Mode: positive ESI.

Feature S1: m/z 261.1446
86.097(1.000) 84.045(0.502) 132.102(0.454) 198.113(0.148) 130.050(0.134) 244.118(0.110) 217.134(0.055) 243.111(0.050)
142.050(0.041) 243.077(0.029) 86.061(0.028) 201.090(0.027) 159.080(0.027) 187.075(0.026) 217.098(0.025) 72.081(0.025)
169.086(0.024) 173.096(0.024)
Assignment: Fragment formulas: 86.097 C5H12N+, 84.045 C4H6NO+. [M+H]+, C11H20N2O5, CC(C)CC(NC(=O)CCC(N)C(=O)O)C(=O)O, gamma-Glutamylleucine [level 2] A positional isomer or stereoisomer could give the same spectrum. Belongs to Carboxylic acids and derivatives. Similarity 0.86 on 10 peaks. Eluted at 111 s.

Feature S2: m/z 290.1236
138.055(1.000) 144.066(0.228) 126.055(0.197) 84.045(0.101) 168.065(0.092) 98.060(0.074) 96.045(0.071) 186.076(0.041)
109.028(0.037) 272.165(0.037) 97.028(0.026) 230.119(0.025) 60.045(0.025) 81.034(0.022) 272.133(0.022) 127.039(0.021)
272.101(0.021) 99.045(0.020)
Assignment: Peaks explained: 144.066 C6H10NO3+, 138.055 C7H8NO2+, 126.055 C6H8NO2+, 84.045 C4H6NO+. Ion formula C12H20NO7+; adduct and structure open. Likely class: Organooxygen compounds. Estimated probability 1.00. Eluted at 113 s.
Ranked candidates for C12H19NO7 [M+H]+: C=C(C)C(=O)OC1OC(CO)C(O)C(O)C1NC(C)=O, p=0.13; CC(=O)N(C(=O)C1CC1)C1C(O)OC(CO)C(O)C1O (in silico), p=0.04; C=C(C)C(=O)OCC1OC(O)C(NC(C)=O)C(O)C1O, p=0.03; not listed, p=0.80

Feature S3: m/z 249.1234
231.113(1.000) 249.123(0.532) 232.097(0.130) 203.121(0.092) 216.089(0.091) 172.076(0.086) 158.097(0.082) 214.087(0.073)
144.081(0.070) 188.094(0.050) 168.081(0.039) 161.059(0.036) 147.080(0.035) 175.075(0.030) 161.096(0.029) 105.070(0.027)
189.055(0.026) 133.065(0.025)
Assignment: Fragments: 232.097 C13H14NO3+, 231.113 C13H15N2O2+, 172.076 C11H10NO+. Ion formula C13H17N2O3+; adduct and structure open. Estimated probability 1.00. Eluted at 117 s.

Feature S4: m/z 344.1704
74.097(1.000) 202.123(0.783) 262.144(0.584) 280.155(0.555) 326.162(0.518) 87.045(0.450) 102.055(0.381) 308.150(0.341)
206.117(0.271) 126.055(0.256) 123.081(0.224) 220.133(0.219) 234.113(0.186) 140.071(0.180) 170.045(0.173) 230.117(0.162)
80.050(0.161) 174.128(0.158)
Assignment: Likely formula C16H25NO7 ([M+H]+, ion C16H26NO7+). Estimated probability 0.92. Eluted at 117 s.

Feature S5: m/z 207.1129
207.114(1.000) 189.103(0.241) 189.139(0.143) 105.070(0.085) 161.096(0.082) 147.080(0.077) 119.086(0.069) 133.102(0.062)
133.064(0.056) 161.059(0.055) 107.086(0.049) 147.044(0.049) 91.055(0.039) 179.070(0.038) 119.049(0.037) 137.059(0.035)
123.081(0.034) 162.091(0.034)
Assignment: Fragments: 189.103 C11H13N2O+, 105.070 C8H9+. Ion formula C11H15N2O2+; adduct and structure open. Estimated probability 0.98. Eluted at 121 s.

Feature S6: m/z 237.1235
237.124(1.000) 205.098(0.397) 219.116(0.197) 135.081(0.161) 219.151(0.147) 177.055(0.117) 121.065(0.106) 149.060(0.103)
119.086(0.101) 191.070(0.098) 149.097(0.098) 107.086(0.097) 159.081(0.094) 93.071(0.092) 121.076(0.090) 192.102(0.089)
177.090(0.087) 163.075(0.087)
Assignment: Fragments: 205.098 C11H13N2O2+, 177.055 C10H9O3+, 135.081 C9H11O+. Ion formula C12H17N2O3+; adduct and structure open. Estimated probability 0.99. Eluted at 121 s.

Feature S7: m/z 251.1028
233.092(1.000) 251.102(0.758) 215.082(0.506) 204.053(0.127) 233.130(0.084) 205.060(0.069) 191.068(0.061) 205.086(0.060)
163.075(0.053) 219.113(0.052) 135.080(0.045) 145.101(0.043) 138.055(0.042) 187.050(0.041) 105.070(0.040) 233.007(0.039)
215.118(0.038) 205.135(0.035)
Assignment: Main product ions: 233.092 C12H13N2O3+, 215.082 C12H11N2O2+. Ion formula C12H15N2O4+; adduct and structure open. Estimated probability 0.98. Eluted at 122 s.

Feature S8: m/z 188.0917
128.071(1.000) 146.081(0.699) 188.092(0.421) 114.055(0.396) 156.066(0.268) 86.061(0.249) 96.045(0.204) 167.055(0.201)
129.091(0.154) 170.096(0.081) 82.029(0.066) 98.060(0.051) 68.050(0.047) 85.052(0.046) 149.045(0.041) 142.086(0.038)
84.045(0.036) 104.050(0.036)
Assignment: Main product ions: 146.081 C6H12NO3+, 128.071 C6H10NO2+. Likely formula C8H13NO4 ([M+H]+, ion C8H14NO4+). Estimated probability 0.87. Eluted at 126 s.
Ranked candidates for C8H13NO4 [M+H]+: methyl (2S,4R)-1-acetyl-4-hydroxypyrrolidine-2-carboxylate, COC(=O)C1CC(O)CN1C(C)=O, p=0.09; methyl (Z)-2-acetamido-4-methoxybut-2-enoate, COCC=C(NC(C)=O)C(=O)OC, p=0.06; not listed, p=0.85

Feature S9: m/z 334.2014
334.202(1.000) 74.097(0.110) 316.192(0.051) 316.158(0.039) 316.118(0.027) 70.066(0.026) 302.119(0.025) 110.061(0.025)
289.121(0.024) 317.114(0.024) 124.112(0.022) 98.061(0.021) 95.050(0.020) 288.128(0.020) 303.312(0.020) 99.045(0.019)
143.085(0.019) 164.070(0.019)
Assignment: Fragment formulas: 316.192 C19H26NO3+, 124.112 C8H14N+, 110.061 C6H8NO+, 98.061 C5H8NO+, 74.097 C4H12N+, 70.066 C4H8N+. Ion formula C19H28NO4+; adduct and structure open. Estimated probability 0.99. Eluted at 127 s.

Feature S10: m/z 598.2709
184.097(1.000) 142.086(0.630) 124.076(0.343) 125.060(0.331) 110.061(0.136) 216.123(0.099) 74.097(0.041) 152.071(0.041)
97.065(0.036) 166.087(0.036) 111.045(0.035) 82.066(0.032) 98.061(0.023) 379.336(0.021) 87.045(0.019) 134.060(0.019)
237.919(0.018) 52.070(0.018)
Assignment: Fragment formulas: 184.097 C9H14NO3+, 142.086 C7H12NO2+, 124.076 C7H10NO+. Ion formula probably C25H44NO15+. Estimated probability 0.54. Eluted at 127 s.

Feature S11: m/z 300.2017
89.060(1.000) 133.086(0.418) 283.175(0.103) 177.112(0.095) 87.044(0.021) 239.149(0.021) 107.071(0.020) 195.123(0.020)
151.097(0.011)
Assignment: Assigned ions: 283.175 C12H27O7+, 133.086 C6H13O3+, 89.060 C4H9O2+. Best structure, with high confidence: Hexaethylene glycol, OCCOCCOCCOCCOCCOCCO (C12H26O7, [M+NH4]+). Likely class: Organooxygen compounds. Estimated probability 0.94. Eluted at 130 s.
Ranked candidates for C12H26O7 [M+NH4]+: Hexaethylene glycol, OCCOCCOCCOCCOCCOCCO, p=0.94; not listed, p=0.06

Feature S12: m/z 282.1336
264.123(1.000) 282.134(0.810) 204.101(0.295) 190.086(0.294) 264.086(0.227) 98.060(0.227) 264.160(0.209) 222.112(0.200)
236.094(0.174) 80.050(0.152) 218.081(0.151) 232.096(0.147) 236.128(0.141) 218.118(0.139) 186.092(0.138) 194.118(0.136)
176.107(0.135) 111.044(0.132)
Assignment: Assigned ions: 264.123 C14H18NO4+, 222.112 C12H16NO3+, 218.118 C13H16NO2+, 190.086 C11H12NO2+, 98.060 C5H8NO+, 80.050 C5H6N+. Ion formula C14H20NO5+; adduct and structure open. Estimated probability 1.00. Eluted at 133 s.

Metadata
Source given for the study: environmental samples
Acquired on: Q Exactive HF
Preparation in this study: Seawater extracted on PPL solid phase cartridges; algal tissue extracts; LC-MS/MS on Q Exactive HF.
Sample metadata: setting: kelp forest site 1; water position: Benthos; extract: PPL solid phase extraction; material: seawater dissolved organic matter
Dataset: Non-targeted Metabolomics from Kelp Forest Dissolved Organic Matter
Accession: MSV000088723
